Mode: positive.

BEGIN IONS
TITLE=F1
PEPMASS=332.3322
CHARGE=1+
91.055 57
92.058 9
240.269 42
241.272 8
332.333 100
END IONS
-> [M]+ of C23H42N: Benzyl-dimethyl-tetradecylammonium, CCCCCCCCCCCCCC[N+](C)(C)Cc1ccccc1, or an isomer much like it. RT = 739 s.
Structure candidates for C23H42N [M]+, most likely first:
  Benzyl-dimethyl-tetradecylammonium, CCCCCCCCCCCCCC[N+](C)(C)Cc1ccccc1: 0.96
  not listed: 0.04
Peaks:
  91.055 = C7H7+
  240.269 = C16H34N+ (loss of C7H8)
  332.333 = C23H42N+ (precursor)

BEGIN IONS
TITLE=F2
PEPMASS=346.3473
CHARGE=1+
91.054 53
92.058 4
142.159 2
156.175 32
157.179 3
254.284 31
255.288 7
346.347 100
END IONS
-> Ion formula C24H44N+; adduct and structure open. Class: Benzene and substituted derivatives. RT = 739 s.
Peaks:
  91.054 = C7H7+
  142.159 = C9H20N+
  156.175 = C10H22N+
  254.284 = C17H36N+ (loss of C7H8)
  346.347 = C24H44N+ (precursor)

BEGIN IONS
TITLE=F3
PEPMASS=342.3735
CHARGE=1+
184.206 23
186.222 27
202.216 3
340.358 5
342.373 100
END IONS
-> C22H48NO+; most likely C22H48NO as [M]+. No structure assigned. RT = 739 s.
Structure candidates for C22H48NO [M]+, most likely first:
  CCCCCCCCCC[N+](C)(C)CCCCCCCCCCO (in silico): 0.22
  not listed: 0.78
Peaks:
  184.206 = C12H26N+
  186.222 = C12H28N+
  202.216 = C12H28NO+
  342.373 = C22H48NO+ (precursor)

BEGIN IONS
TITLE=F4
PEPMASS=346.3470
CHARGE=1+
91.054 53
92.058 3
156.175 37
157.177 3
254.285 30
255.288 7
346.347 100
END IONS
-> Ion formula C24H44N+; adduct and structure open. RT = 740 s.
Structure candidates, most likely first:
  benzyl-dimethyl-pentadecylazanium, CCCCCCCCCCCCCCC[N+](C)(C)Cc1ccccc1 as [M]+: 0.29
  N-benzylheptadecan-1-amine, CCCCCCCCCCCCCCCCCNCc1ccccc1 as [M+H]+: 0.10
  N-benzyl-N-methylhexadecan-1-amine, CCCCCCCCCCCCCCCCN(C)Cc1ccccc1 as [M+H]+: 0.03
  not listed: 0.58
Peaks:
  91.054 = C7H7+
  156.175 = C10H22N+
  254.285 = C17H36N+ (loss of C7H8)
  346.347 = C24H44N+ (precursor)

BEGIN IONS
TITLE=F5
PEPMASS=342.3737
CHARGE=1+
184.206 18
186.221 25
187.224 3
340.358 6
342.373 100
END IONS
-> Ion formula C22H48NO+; adduct and structure open. RT = 741 s.
Structure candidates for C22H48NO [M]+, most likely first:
  decyl-dimethyl-(nonoxymethyl)azanium, CCCCCCCCCC[N+](C)(C)COCCCCCCCCC: 0.27
  decyl-(2-hydroxydecyl)-dimethylazanium, CCCCCCCCCC[N+](C)(C)CC(O)CCCCCCCC: 0.03
  not listed: 0.70
Peaks:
  184.206 = C12H26N+
  186.221 = C12H28N+
  342.373 = C22H48NO+ (precursor)

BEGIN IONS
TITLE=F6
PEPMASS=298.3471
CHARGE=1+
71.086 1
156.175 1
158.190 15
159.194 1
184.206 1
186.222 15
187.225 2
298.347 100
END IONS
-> Ion formula C20H44N+; adduct and structure open. RT = 744 s.
Peaks:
  71.086 = C5H11+
  156.175 = C10H22N+
  158.190 = C10H24N+
  184.206 = C12H26N+
  186.222 = C12H28N+
  298.347 = C20H44N+ (precursor)

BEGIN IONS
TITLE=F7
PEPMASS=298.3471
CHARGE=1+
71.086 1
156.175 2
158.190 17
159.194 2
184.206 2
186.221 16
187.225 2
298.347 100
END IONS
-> Ion formula C20H44N+; adduct and structure open. Class: Organonitrogen compounds. RT = 746 s.
Peaks:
  71.086 = C5H11+
  156.175 = C10H22N+
  158.190 = C10H24N+
  184.206 = C12H26N+
  186.221 = C12H28N+
  298.347 = C20H44N+ (precursor)

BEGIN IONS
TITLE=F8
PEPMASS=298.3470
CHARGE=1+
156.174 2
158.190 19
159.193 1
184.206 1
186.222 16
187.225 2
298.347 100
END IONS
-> Ion formula C20H44N+; adduct and structure open. RT = 747 s.
Peaks:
  156.174 = C10H22N+
  158.190 = C10H24N+
  184.206 = C12H26N+
  186.222 = C12H28N+
  298.347 = C20H44N+ (precursor)

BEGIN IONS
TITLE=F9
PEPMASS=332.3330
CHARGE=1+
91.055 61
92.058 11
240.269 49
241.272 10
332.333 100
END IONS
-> [M]+ of C23H42N: Benzyl-dimethyl-tetradecylammonium, CCCCCCCCCCCCCC[N+](C)(C)Cc1ccccc1, or an isomer much like it. RT = 751 s.
Structure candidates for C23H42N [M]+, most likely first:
  Benzyl-dimethyl-tetradecylammonium, CCCCCCCCCCCCCC[N+](C)(C)Cc1ccccc1: 0.96
  not listed: 0.04
Peaks:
  91.055 = C7H7+
  240.269 = C16H34N+ (loss of C7H8)
  332.333 = C23H42N+ (precursor)

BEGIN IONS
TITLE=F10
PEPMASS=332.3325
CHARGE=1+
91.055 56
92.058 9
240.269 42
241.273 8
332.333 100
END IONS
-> [M]+ of C23H42N: Benzyl-dimethyl-tetradecylammonium, CCCCCCCCCCCCCC[N+](C)(C)Cc1ccccc1, or an isomer much like it. Class: Benzene and substituted derivatives. RT = 765 s.
Structure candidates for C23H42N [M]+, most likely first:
  Benzyl-dimethyl-tetradecylammonium, CCCCCCCCCCCCCC[N+](C)(C)Cc1ccccc1: 0.96
  not listed: 0.04
Peaks:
  91.055 = C7H7+
  240.269 = C16H34N+ (loss of C7H8)
  332.333 = C23H42N+ (precursor)

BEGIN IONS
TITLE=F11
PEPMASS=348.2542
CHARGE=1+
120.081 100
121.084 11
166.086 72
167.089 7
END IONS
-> [M+H]+, C21H33NO3, CCCCCCCCCCCC(=O)NC(Cc1ccccc1)C(=O)O, N-Dodecanoylphenylalanine [level 2] Chain, branch and double-bond positions are not determined. RT = 765 s.
Peaks:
  166.086 = C9H12NO2+

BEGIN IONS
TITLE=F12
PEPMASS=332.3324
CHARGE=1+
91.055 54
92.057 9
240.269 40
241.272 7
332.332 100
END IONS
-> [M]+ of C23H42N: Benzyl-dimethyl-tetradecylammonium, CCCCCCCCCCCCCC[N+](C)(C)Cc1ccccc1, or an isomer much like it. RT = 767 s.
Structure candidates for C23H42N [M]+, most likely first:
  Benzyl-dimethyl-tetradecylammonium, CCCCCCCCCCCCCC[N+](C)(C)Cc1ccccc1: 0.96
  not listed: 0.04
Peaks:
  91.055 = C7H7+
  240.269 = C16H34N+ (loss of C7H8)
  332.332 = C23H42N+ (precursor)

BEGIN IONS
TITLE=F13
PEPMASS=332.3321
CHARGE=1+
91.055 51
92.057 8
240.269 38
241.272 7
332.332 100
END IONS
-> [M]+ of C23H42N: Benzyl-dimethyl-tetradecylammonium, CCCCCCCCCCCCCC[N+](C)(C)Cc1ccccc1, or an isomer much like it. Class: Benzene and substituted derivatives. RT = 768 s.
Structure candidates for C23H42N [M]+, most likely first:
  Benzyl-dimethyl-tetradecylammonium, CCCCCCCCCCCCCC[N+](C)(C)Cc1ccccc1: 0.96
  not listed: 0.04
Peaks:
  91.055 = C7H7+
  240.269 = C16H34N+ (loss of C7H8)
  332.332 = C23H42N+ (precursor)

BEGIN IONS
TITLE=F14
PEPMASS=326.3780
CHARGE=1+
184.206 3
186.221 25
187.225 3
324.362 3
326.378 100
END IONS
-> Ion formula C22H48N+; adduct and structure open. Class: Organonitrogen compounds. RT = 768 s.
Peaks:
  184.206 = C12H26N+
  186.221 = C12H28N+
  326.378 = C22H48N+ (precursor)

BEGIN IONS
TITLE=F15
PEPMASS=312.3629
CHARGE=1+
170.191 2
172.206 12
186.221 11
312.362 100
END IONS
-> C21H46N+; most likely C21H46N as [M]+. No structure assigned. RT = 769 s.
Structure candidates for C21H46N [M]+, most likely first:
  decyl-dimethyl-nonylazanium, CCCCCCCCCC[N+](C)(C)CCCCCCCCC: 0.42
  not listed: 0.58
Peaks:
  170.191 = C11H24N+
  172.206 = C11H26N+
  186.221 = C12H28N+
  312.362 = C21H46N+ (precursor)

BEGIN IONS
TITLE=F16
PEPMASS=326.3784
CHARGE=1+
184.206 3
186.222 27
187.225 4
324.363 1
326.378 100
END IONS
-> [M]+ of C22H48N: Didecyl-dimethylammonium, CCCCCCCCCC[N+](C)(C)CCCCCCCCCC, or an isomer much like it. RT = 769 s.
Structure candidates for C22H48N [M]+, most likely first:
  Didecyl-dimethylammonium, CCCCCCCCCC[N+](C)(C)CCCCCCCCCC: 0.96
  not listed: 0.04
Peaks:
  184.206 = C12H26N+
  186.222 = C12H28N+
  326.378 = C22H48N+ (precursor)

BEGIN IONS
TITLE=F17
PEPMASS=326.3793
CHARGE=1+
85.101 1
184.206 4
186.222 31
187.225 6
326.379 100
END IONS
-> [M]+ of C22H48N: Didecyl-dimethylammonium, CCCCCCCCCC[N+](C)(C)CCCCCCCCCC, or an isomer much like it. RT = 771 s.
Structure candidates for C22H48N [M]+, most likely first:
  Didecyl-dimethylammonium, CCCCCCCCCC[N+](C)(C)CCCCCCCCCC: 0.96
  not listed: 0.04
Peaks:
  85.101 = C6H13+
  184.206 = C12H26N+
  186.222 = C12H28N+
  326.379 = C22H48N+ (precursor)

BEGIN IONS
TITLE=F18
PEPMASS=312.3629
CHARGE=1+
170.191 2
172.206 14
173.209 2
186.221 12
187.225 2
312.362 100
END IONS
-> C21H46N+; most likely C21H46N as [M]+. No structure assigned. RT = 771 s.
Structure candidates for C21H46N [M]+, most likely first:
  decyl-dimethyl-nonylazanium, CCCCCCCCCC[N+](C)(C)CCCCCCCCC: 0.42
  not listed: 0.58
Peaks:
  170.191 = C11H24N+
  172.206 = C11H26N+
  186.221 = C12H28N+
  312.362 = C21H46N+ (precursor)

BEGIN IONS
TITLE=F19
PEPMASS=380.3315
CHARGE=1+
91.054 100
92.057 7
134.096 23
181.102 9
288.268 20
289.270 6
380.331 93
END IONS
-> C27H42N+; most likely C27H42N as [M]+. No structure assigned. Class: Benzene and substituted derivatives. RT = 771 s.
Structure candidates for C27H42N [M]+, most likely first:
  dibenzyl-dodecyl-methylazanium, CCCCCCCCCCCC[N+](C)(Cc1ccccc1)Cc1ccccc1: 0.48
  not listed: 0.52
Peaks:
  91.054 = C7H7+
  134.096 = C9H12N+
  181.102 = C14H13+
  288.268 = C20H34N+ (loss of C7H8)
  380.331 = C27H42N+ (precursor)

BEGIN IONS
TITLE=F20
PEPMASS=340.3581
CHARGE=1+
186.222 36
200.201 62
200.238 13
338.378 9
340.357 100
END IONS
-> Ion formula C22H46NO+; adduct and structure open. RT = 772 s.
Peaks:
  186.222 = C12H28N+
  200.201 = C12H26NO+
  200.238 = C13H30N+
  340.357 = C22H46NO+ (precursor)

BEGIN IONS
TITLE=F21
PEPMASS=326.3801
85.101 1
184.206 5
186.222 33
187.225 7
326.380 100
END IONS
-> Not annotated. RT = 772 s

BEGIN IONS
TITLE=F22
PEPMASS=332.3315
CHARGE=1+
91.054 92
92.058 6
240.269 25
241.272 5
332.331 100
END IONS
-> [M]+ of C23H42N: Benzyl-dimethyl-tetradecylammonium, CCCCCCCCCCCCCC[N+](C)(C)Cc1ccccc1, or an isomer much like it. RT = 779 s.
Structure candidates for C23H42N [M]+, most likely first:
  Benzyl-dimethyl-tetradecylammonium, CCCCCCCCCCCCCC[N+](C)(C)Cc1ccccc1: 0.94
  not listed: 0.06
Peaks:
  91.054 = C7H7+
  240.269 = C16H34N+ (loss of C7H8)
  332.331 = C23H42N+ (precursor)

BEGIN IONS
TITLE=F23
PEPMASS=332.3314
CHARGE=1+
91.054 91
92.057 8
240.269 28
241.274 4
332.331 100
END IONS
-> [M]+ of C23H42N: Benzyl-dimethyl-tetradecylammonium, CCCCCCCCCCCCCC[N+](C)(C)Cc1ccccc1, or an isomer much like it. RT = 781 s.
Structure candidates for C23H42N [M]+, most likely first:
  Benzyl-dimethyl-tetradecylammonium, CCCCCCCCCCCCCC[N+](C)(C)Cc1ccccc1: 0.94
  not listed: 0.06
Peaks:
  91.054 = C7H7+
  240.269 = C16H34N+ (loss of C7H8)
  332.331 = C23H42N+ (precursor)

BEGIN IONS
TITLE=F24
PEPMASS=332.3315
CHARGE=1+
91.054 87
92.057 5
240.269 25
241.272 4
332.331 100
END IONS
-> [M]+ of C23H42N: Benzyl-dimethyl-tetradecylammonium, CCCCCCCCCCCCCC[N+](C)(C)Cc1ccccc1, or an isomer much like it. Class: Benzene and substituted derivatives. RT = 782 s.
Structure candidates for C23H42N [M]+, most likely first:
  Benzyl-dimethyl-tetradecylammonium, CCCCCCCCCCCCCC[N+](C)(C)Cc1ccccc1: 0.94
  not listed: 0.06
Peaks:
  91.054 = C7H7+
  240.269 = C16H34N+ (loss of C7H8)
  332.331 = C23H42N+ (precursor)

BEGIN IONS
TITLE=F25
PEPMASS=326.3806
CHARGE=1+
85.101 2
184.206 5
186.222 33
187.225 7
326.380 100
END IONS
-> [M]+ of C22H48N: Didecyl-dimethylammonium, CCCCCCCCCC[N+](C)(C)CCCCCCCCCC, or an isomer much like it. RT = 788 s.
Structure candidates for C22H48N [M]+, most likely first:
  Didecyl-dimethylammonium, CCCCCCCCCC[N+](C)(C)CCCCCCCCCC: 0.96
  not listed: 0.04
Peaks:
  85.101 = C6H13+
  184.206 = C12H26N+
  186.222 = C12H28N+
  326.380 = C22H48N+ (precursor)

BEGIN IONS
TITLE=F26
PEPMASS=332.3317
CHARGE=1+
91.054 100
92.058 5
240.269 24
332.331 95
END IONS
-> [M]+ of C23H42N: Benzyl-dimethyl-tetradecylammonium, CCCCCCCCCCCCCC[N+](C)(C)Cc1ccccc1, or an isomer much like it. RT = 795 s.
Structure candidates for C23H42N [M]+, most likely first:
  Benzyl-dimethyl-tetradecylammonium, CCCCCCCCCCCCCC[N+](C)(C)Cc1ccccc1: 0.93
  not listed: 0.07
Peaks:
  91.054 = C7H7+
  240.269 = C16H34N+ (loss of C7H8)
  332.331 = C23H42N+ (precursor)

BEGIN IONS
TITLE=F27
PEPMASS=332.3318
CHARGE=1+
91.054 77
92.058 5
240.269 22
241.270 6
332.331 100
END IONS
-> [M]+ of C23H42N: Benzyl-dimethyl-tetradecylammonium, CCCCCCCCCCCCCC[N+](C)(C)Cc1ccccc1, or an isomer much like it. RT = 796 s.
Structure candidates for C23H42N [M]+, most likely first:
  Benzyl-dimethyl-tetradecylammonium, CCCCCCCCCCCCCC[N+](C)(C)Cc1ccccc1: 0.94
  not listed: 0.06
Peaks:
  91.054 = C7H7+
  240.269 = C16H34N+ (loss of C7H8)
  332.331 = C23H42N+ (precursor)

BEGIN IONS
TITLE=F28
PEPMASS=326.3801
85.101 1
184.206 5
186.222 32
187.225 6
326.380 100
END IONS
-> No annotation. RT = 800 s

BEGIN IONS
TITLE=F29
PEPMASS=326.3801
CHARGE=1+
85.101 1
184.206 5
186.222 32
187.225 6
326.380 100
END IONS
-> [M]+ of C22H48N: Didecyl-dimethylammonium, CCCCCCCCCC[N+](C)(C)CCCCCCCCCC, or an isomer much like it. RT = 802 s.
Structure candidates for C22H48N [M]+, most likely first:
  Didecyl-dimethylammonium, CCCCCCCCCC[N+](C)(C)CCCCCCCCCC: 0.96
  not listed: 0.04
Peaks:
  85.101 = C6H13+
  184.206 = C12H26N+
  186.222 = C12H28N+
  326.380 = C22H48N+ (precursor)

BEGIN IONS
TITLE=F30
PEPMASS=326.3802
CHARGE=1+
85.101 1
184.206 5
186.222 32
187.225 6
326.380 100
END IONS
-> [M]+ of C22H48N: Didecyl-dimethylammonium, CCCCCCCCCC[N+](C)(C)CCCCCCCCCC, or an isomer much like it. Class: Organonitrogen compounds. RT = 803 s.
Structure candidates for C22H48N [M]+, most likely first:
  Didecyl-dimethylammonium, CCCCCCCCCC[N+](C)(C)CCCCCCCCCC: 0.96
  not listed: 0.04
Peaks:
  85.101 = C6H13+
  184.206 = C12H26N+
  186.222 = C12H28N+
  326.380 = C22H48N+ (precursor)

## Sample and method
Acquired on: impact
Run type: blank
Dataset: Burkholderia trimethoprim LB
Tags: Burkholderia, Trimethoprim
